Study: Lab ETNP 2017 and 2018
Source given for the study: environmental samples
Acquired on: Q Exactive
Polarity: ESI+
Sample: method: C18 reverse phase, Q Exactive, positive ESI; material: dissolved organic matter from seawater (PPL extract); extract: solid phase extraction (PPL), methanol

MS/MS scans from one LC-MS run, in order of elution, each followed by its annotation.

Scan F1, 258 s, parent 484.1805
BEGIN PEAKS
{297.113, 342}
{343.118, 371} C19H19O6+
{371.114, 349} C20H19O7+
{385.172, 304} C18H27NO8+•
{389.124, 327} C20H21O8+ (loss of C2H9NO3)
{403.139, 573} C21H23O8+ (loss of CH7NO3)
{421.153, 329}
{431.128, 565}
{449.144, 999} C22H25O10+ (loss of H2O + NH3)
{467.159, 450}
END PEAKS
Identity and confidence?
The ion is C22H30NO11+. (p = 0.97)

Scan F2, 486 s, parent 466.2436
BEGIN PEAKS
{311.163, 412}
{325.180, 412} C21H25O3+
{343.154, 413}
{353.175, 571} C22H25O4+
{371.147, 401} C21H23O6+ (loss of C3H13NO2)
{371.186, 568} C22H27O5+ (loss of C2H9NO3)
{399.185, 606}
{417.197, 522}
{431.207, 999} C24H31O7+ (loss of H2O + NH3)
{449.226, 603}
END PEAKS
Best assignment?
C24H36NO8+; most likely C24H32O8 as [M+NH4]+. No structure assigned. (p = 0.94)

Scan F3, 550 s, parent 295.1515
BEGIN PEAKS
{83.049, 137} C5H7O+
{119.085, 144} C9H11+
{133.101, 148} C10H13+
{147.117, 124} C11H15+
{165.091, 147} C10H13O2+
{175.112, 150} C12H15O+
{203.106, 194} C13H15O2+ (loss of CH9NaO3)
{235.133, 195} C14H19O3+ (loss of H5NaO2)
{263.164, 178}
{295.152, 999} C14H24NaO5+ precursor
END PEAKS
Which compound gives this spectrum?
C14H24NaO5+; most likely C14H24O5 as [M+Na]+. No structure assigned. Another ion of the same compound would help confirm this. (p = 0.91)

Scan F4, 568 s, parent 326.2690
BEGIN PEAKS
{109.101, 124} C8H13+
{127.112, 298} C8H15O+
{135.080, 89} C9H11O+
{152.107, 127} C9H14NO+
{168.138, 417} C10H18NO+
{184.133, 319} C10H18NO2+
{200.165, 999} C11H22NO2+
{217.123, 82}
{309.169, 83}
{326.269, 678} C19H36NO3+ precursor
END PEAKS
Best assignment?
The ion is C19H36NO3+. (p = 0.97)

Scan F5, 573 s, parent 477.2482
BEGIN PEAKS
{105.070, 753} C8H9+
{107.086, 999} C8H11+
{121.101, 789} C9H13+
{159.081, 430} C11H11O+
{159.117, 979} C12H15+
{171.117, 725} C13H15+
{173.095, 708} C12H13O+
{199.112, 430} C14H15O+
{367.190, 765} C23H27O4+
{445.184, 915}
END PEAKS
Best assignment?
The ion is C26H37O8+. (p = 0.99)

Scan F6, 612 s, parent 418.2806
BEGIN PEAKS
{107.086, 133} C8H11+
{139.075, 176} C8H11O2+
{189.112, 163} C9H17O4+
{259.169, 444}
{277.180, 320}
{287.164, 214} C18H23O3+
{305.175, 768} C18H25O4+
{337.201, 999} C19H29O5+ (loss of C2H11NO2)
{355.214, 219}
{369.230, 220}
END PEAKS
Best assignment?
C21H40NO7+; most likely C21H36O7 as [M+NH4]+. No structure assigned. (p = 0.97)

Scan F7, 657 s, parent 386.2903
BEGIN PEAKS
{81.070, 381} C6H9+
{95.086, 449} C7H11+
{97.101, 375} C7H13+
{116.071, 547} C5H10NO2+
{144.066, 999} C6H10NO3+
{176.092, 588} C7H14NO4+
{207.102, 588} C12H15O3+
{319.299, 343}
{336.326, 381}
{337.237, 534} C20H33O4+ (loss of CH7NO)
END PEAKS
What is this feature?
C21H40NO5+; most likely C21H39NO5 as [M+H]+. No structure assigned. Likely class: Carboxylic acids and derivatives. (p = 0.96).
Chance of each structure for C21H39NO5 [M+H]+: dimethyl 2-(tetradecanoylamino)pentanedioate, CCCCCCCCCCCCCC(=O)NC(CCC(=O)OC)C(=O)OC 0.21 | something else 0.79

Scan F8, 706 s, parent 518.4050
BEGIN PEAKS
{83.086, 214} C6H11+
{95.085, 101} C7H11+
{111.080, 197} C7H11O+
{157.086, 118} C8H13O3+
{189.112, 192} C9H17O4+
{213.112, 61} C11H17O4+
{245.138, 437} C12H21O5+
{278.012, 55}
{313.273, 999} C19H37O3+
{483.367, 797} C28H51O6+ (loss of H2O + NH3)
END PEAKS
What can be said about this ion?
The ion is C28H56NO7+. Likely class: Glycerolipids. (p = 1.00)
